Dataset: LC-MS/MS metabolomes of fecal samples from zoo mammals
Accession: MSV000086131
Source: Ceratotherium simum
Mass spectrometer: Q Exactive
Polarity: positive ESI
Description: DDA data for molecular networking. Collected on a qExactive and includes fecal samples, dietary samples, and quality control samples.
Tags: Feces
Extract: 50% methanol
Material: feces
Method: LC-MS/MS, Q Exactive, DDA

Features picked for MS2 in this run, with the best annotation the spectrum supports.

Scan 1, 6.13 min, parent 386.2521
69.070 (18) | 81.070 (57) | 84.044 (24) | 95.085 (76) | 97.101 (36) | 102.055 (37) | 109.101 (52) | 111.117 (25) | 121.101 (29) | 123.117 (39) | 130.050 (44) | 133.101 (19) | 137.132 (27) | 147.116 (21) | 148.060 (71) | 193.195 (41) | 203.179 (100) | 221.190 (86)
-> Ion formula C20H36NO6+; adduct and structure open. Class: Carboxylic acids and derivatives.
Annotated peaks: 69.070: C5H9+; 81.070: C6H9+; 84.044: C4H6NO+; 95.085: C7H11+; 97.101: C7H13+; 102.055: C4H8NO2+; 109.101: C8H13+; 111.117: C8H15+; 121.101: C9H13+; 123.117: C9H15+; 130.050: C5H8NO3+; 133.101: C10H13+; 137.132: C10H17+; 147.116: C11H15+; 148.060: C5H10NO4+; 193.195: C14H25+ (loss of C6H11NO6); 203.179: C15H23+ (loss of C5H13NO6); 221.190: C15H25O+ (loss of C5H11NO5)

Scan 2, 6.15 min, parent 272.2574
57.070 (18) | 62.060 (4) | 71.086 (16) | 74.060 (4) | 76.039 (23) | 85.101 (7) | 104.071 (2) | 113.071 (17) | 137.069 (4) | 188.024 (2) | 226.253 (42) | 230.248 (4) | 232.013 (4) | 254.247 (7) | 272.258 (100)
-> Ion formula C16H34NO2+; adduct and structure open.
Annotated peaks: 57.070: C4H9+; 62.060: C2H8NO+; 71.086: C5H11+; 74.060: C3H8NO+ (loss of C13H26O); 76.039: C2H6NO2+ (loss of C14H28); 85.101: C6H13+ (loss of C10H21NO2); 104.071: C4H10NO2+ (loss of C12H24); 226.253: C15H32N+ (loss of CH2O2); 230.248: C14H32NO+ (loss of C2H2O); 272.258: C16H34NO2+ (precursor)

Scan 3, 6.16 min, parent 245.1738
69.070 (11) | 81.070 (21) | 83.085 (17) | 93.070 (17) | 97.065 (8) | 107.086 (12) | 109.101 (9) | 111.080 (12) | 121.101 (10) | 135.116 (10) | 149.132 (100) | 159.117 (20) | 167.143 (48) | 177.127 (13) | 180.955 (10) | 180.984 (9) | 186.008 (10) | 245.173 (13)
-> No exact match. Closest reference: Dodecanedioic acid, O=C(O)CCCCCCCCCCC(=O)O ([M+H]+ 231.1591), shifted by +14.0157 (+CH2). That gives C13H24O4 ([M+H]+). Probably one more CH2 (methylated form or homolog); the site is not known. The formula is firmer than the structure.
Annotated peaks: 69.070: C5H9+ (loss of C8H16O4); 81.070: C6H9+ (loss of C7H16O4); 83.085: C6H11+ (loss of C7H14O4); 93.070: C7H9+ (loss of C6H16O4); 97.065: C6H9O+ (loss of C7H16O3); 107.086: C8H11+ (loss of C5H14O4); 109.101: C8H13+ (loss of C5H12O4); 111.080: C7H11O+ (loss of C6H14O3); 121.101: C9H13+ (loss of C4H12O4); 135.116: C10H15+ (loss of C3H10O4); 149.132: C11H17+ (loss of C2H8O4); 159.117: C12H15+ (loss of CH10O4); 167.143: C11H19O+ (loss of C2H6O3); 177.127: C12H17O+ (loss of CH8O3); 245.173: C13H25O4+ (precursor)

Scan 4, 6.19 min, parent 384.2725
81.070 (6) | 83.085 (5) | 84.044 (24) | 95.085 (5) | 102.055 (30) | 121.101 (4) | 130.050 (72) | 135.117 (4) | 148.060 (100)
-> C21H37NO5, seen as [M+H]+: FA 16:1 amide of glutamic acid. The chain is known only by its carbons and double bonds.
Annotated peaks: 81.070: C6H9+; 83.085: C6H11+; 84.044: C4H6NO+; 95.085: C7H11+; 102.055: C4H8NO2+; 121.101: C9H13+; 130.050: C5H8NO3+; 135.117: C10H15+; 148.060: C5H10NO4+

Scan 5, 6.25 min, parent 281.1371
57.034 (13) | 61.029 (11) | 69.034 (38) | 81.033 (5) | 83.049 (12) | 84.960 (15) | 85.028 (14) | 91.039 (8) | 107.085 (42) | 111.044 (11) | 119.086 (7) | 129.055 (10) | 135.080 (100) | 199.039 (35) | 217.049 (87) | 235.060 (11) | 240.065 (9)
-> Ion formula C15H21O5+; adduct and structure open.
Annotated peaks: 57.034: C3H5O+; 61.029: C2H5O2+; 69.034: C4H5O+; 81.033: C5H5O+; 83.049: C5H7O+ (loss of C10H14O4); 85.028: C4H5O2+ (loss of C11H16O3); 91.039: C3H7O3+ (loss of C12H14O2); 107.085: C8H11+ (loss of C7H10O5); 111.044: C6H7O2+ (loss of C9H14O3); 119.086: C9H11+ (loss of C6H10O5); 129.055: C6H9O3+ (loss of C9H12O2); 135.080: C9H11O+ (loss of C6H10O4)

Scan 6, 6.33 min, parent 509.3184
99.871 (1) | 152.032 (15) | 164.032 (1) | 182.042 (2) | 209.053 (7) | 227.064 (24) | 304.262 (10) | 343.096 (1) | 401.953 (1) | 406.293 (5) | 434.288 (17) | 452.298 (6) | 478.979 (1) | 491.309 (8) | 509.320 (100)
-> C25H46N2NaO7+; most likely C25H46N2O7 as [M+Na]+. No structure assigned. Class: Carboxylic acids and derivatives.
Annotated peaks: 152.032: C5H7NNaO3+; 164.032: C6H7NNaO3+; 182.042: C6H9NNaO4+; 209.053: C7H10N2NaO4+; 227.064: C7H12N2NaO5+; 304.262: C18H35NNaO+; 406.293: C22H41NNaO4+ (loss of C3H5NO3); 434.288: C23H41NNaO5+ (loss of C2H5NO2); 452.298: C23H43NNaO6+ (loss of C2H3NO); 491.309: C25H44N2NaO6+ (loss of H2O); 509.320: C25H46N2NaO7+ (precursor)
Possible structures for C25H46N2O7 [M+Na]+ (probability): CCCCCCC(O)CCCCCCCCCCC(=O)NC(CCC(=O)NCC(=O)O)C(=O)O (in silico) (0.08); CCCCCCCCCCCCCCCC(O)CC(=O)NC(CCC(=O)O)C(=O)NCC(=O)O (in silico) (0.03); not listed (0.89)

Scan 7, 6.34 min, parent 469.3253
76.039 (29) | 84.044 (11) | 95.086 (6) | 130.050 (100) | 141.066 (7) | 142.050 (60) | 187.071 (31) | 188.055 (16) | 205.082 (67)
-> Ion formula C25H45N2O6+; adduct and structure open.
Annotated peaks: 76.039: C2H6NO2+; 84.044: C4H6NO+; 95.086: C7H11+; 130.050: C5H8NO3+; 141.066: C6H9N2O2+; 142.050: C6H8NO3+; 187.071: C7H11N2O4+; 188.055: C7H10NO5+; 205.082: C7H13N2O5+

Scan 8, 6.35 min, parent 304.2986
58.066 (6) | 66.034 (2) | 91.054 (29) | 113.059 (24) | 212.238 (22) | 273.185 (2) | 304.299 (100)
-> [M]+ of C21H38N: Benzododecinium, CCCCCCCCCCCC[N+](C)(C)Cc1ccccc1, or an isomer much like it. Class: Benzene and substituted derivatives.
Annotated peaks: 58.066: C3H8N+; 66.034: C4H4N+; 91.054: C7H7+; 212.238: C14H30N+ (loss of C7H8); 304.299: C21H38N+ (precursor)
Possible structures for C21H38N [M]+ (probability): Benzododecinium, CCCCCCCCCCCC[N+](C)(C)Cc1ccccc1 (0.97); not listed (0.03)

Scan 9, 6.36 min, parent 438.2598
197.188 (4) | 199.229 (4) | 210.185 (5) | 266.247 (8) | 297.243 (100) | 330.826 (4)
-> Level 3: LPE 15:1 | C20H40NO7P | [M+H]+.
Annotated peaks: 210.185: C13H24NO+; 266.247: C17H32NO+ (loss of C3H9O6P); 297.243: C18H33O3+ (loss of C2H8NO4P)

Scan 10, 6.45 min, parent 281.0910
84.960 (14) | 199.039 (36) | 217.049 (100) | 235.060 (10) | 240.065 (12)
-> Unknown.

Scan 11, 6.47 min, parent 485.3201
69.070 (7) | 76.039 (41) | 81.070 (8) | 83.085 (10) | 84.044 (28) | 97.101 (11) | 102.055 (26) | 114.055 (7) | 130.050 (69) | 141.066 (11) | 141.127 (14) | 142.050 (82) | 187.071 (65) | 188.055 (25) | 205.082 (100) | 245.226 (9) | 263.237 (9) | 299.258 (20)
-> C25H45N2O7+; most likely C25H44N2O7 as [M+H]+. No structure assigned.
Annotated peaks: 69.070: C5H9+; 76.039: C2H6NO2+; 81.070: C6H9+; 83.085: C6H11+; 84.044: C4H6NO+; 97.101: C7H13+; 102.055: C4H8NO2+; 114.055: C5H8NO2+; 130.050: C5H8NO3+; 141.066: C6H9N2O2+; 141.127: C9H17O+; 142.050: C6H8NO3+; 187.071: C7H11N2O4+; 188.055: C7H10NO5+; 205.082: C7H13N2O5+; 245.226: C18H29+; 263.237: C18H31O+; 299.258: C18H35O3+ (loss of C7H10N2O4)

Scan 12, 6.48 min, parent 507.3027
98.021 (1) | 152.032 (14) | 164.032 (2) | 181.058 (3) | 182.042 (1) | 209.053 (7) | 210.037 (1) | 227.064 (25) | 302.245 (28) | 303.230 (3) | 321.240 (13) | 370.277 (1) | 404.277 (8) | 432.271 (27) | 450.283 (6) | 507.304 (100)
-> C25H44N2NaO7+; most likely C25H44N2O7 as [M+Na]+. No structure assigned. Class: Carboxylic acids and derivatives.
Annotated peaks: 98.021: C2H5NNaO2+; 152.032: C5H7NNaO3+; 164.032: C6H7NNaO3+; 181.058: C6H10N2NaO3+; 182.042: C6H9NNaO4+; 209.053: C7H10N2NaO4+; 210.037: C7H9NNaO5+; 227.064: C7H12N2NaO5+; 302.245: C18H33NNaO+; 303.230: C18H32NaO2+; 321.240: C18H34NaO3+ (loss of C7H10N2O4); 404.277: C22H39NNaO4+ (loss of C3H5NO3); 432.271: C23H39NNaO5+ (loss of C2H5NO2); 450.283: C23H41NNaO6+ (loss of C2H3NO); 507.304: C25H44N2NaO7+ (precursor)
Possible structures for C25H44N2O7 [M+Na]+ (probability): O=CCCCCCCCCCCCCCCCCC(=O)NC(CCC(=O)NCC(=O)O)C(=O)O (0.43); not listed (0.57)

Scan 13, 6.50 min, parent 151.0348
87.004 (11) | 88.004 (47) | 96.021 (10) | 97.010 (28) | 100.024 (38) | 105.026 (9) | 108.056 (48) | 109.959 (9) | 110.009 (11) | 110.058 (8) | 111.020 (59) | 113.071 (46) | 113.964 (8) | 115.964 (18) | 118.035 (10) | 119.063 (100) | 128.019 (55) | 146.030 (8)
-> No confident match or formula.

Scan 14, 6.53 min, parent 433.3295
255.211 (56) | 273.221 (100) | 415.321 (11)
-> Ion formula C27H45O4+; adduct and structure open.
Annotated peaks: 255.211: C19H27+ (loss of C8H18O4); 273.221: C19H29O+ (loss of C8H16O3); 415.321: C27H43O3+ (loss of H2O)

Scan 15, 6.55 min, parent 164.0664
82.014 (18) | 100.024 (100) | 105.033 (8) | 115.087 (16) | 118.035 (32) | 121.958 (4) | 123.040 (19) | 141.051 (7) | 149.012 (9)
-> Unassigned.

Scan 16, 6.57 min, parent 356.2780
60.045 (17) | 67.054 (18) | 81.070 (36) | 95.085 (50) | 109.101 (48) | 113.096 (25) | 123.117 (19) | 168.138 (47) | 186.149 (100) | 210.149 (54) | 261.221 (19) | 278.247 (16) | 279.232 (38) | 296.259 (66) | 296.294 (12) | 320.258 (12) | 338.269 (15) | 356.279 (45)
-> Ion formula C20H38NO4+; adduct and structure open.
Annotated peaks: 60.045: C2H6NO+; 67.054: C5H7+; 81.070: C6H9+; 95.085: C7H11+; 109.101: C8H13+; 113.096: C7H13O+; 123.117: C9H15+; 168.138: C10H18NO+ (loss of C10H20O3); 186.149: C10H20NO2+ (loss of C10H18O2); 210.149: C12H20NO2+ (loss of C8H18O2); 261.221: C18H29O+ (loss of C2H9NO3); 278.247: C18H32NO+ (loss of C2H6O3); 279.232: C18H31O2+ (loss of C2H7NO2); 296.259: C18H34NO2+ (loss of C2H4O2); 320.258: C20H34NO2+ (loss of 2 H2O); 338.269: C20H36NO3+ (loss of H2O); 356.279: C20H38NO4+ (precursor)

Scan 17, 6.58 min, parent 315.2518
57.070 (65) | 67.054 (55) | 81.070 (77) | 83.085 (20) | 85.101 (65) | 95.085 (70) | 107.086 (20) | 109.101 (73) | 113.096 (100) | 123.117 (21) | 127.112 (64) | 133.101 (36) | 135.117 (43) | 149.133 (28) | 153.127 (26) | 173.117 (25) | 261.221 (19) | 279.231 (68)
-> C18H35O4+; most likely C18H34O4 as [M+H]+. No structure assigned. Class: Fatty Acyls.
Annotated peaks: 57.070: C4H9+; 67.054: C5H7+; 81.070: C6H9+; 83.085: C6H11+; 85.101: C6H13+; 95.085: C7H11+; 107.086: C8H11+; 109.101: C8H13+; 113.096: C7H13O+; 123.117: C9H15+ (loss of C9H20O4); 127.112: C8H15O+ (loss of C10H20O3); 133.101: C10H13+ (loss of C8H22O4); 135.117: C10H15+ (loss of C8H20O4); 149.133: C11H17+ (loss of C7H18O4); 153.127: C10H17O+ (loss of C8H18O3); 173.117: C9H17O3+ (loss of C9H18O); 261.221: C18H29O+ (loss of 3 H2O); 279.231: C18H31O2+ (loss of 2 H2O)

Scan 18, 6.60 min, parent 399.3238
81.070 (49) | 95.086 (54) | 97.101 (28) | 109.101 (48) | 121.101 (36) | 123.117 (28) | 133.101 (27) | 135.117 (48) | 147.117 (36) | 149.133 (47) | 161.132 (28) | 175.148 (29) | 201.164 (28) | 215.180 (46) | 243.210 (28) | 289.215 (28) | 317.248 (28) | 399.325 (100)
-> C27H43O2+; most likely C27H46O4 as [M+H-2H2O]+. No structure assigned. Class: Steroids and steroid derivatives.
Annotated peaks: 81.070: C6H9+; 95.086: C7H11+; 97.101: C7H13+; 109.101: C8H13+; 121.101: C9H13+; 123.117: C9H15+; 133.101: C10H13+; 135.117: C10H15+; 147.117: C11H15+; 149.133: C11H17+; 161.132: C12H17+; 175.148: C13H19+; 201.164: C15H21+ (loss of C12H22O2); 215.180: C16H23+ (loss of C11H20O2); 243.210: C18H27+ (loss of C9H16O2); 289.215: C19H29O2+ (loss of C8H14); 317.248: C21H33O2+ (loss of C6H10); 399.325: C27H43O2+ (precursor)
Possible structures (probability): 3beta,7beta-Dihydroxy-5beta-cholestan-26-oic acid, CC(CCCC(C)C1CCC2C3C(O)CC4CC(O)CCC4(C)C3CCC12C)C(=O)O as [M+H-2H2O]+ (0.21); 3-hydroxy-5-cholestenoic acid, CC(CCCC(C)C1CCC2C3CC=C4CC(O)CCC4(C)C3CCC12C)C(=O)O as [M+H-H2O]+ (0.20); not listed (0.59)

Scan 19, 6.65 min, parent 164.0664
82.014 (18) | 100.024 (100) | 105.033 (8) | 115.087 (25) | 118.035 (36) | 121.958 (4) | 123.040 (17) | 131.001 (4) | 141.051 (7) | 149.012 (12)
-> Unassigned.

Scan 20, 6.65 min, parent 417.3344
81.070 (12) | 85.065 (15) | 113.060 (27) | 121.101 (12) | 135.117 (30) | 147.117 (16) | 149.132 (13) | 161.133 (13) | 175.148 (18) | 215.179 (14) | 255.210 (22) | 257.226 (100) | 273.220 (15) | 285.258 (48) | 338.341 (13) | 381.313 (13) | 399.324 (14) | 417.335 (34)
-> Ion formula C27H45O3+; adduct and structure open.
Annotated peaks: 81.070: C6H9+; 85.065: C5H9O+; 113.060: C6H9O2+; 121.101: C9H13+; 135.117: C10H15+; 147.117: C11H15+; 149.132: C11H17+; 161.133: C12H17+; 175.148: C13H19+; 215.179: C16H23+; 255.210: C19H27+ (loss of C8H18O3); 257.226: C19H29+ (loss of C8H16O3); 273.220: C19H29O+ (loss of C8H16O2); 285.258: C21H33+ (loss of C6H12O3); 399.324: C27H43O2+ (loss of H2O); 417.335: C27H45O3+ (precursor)
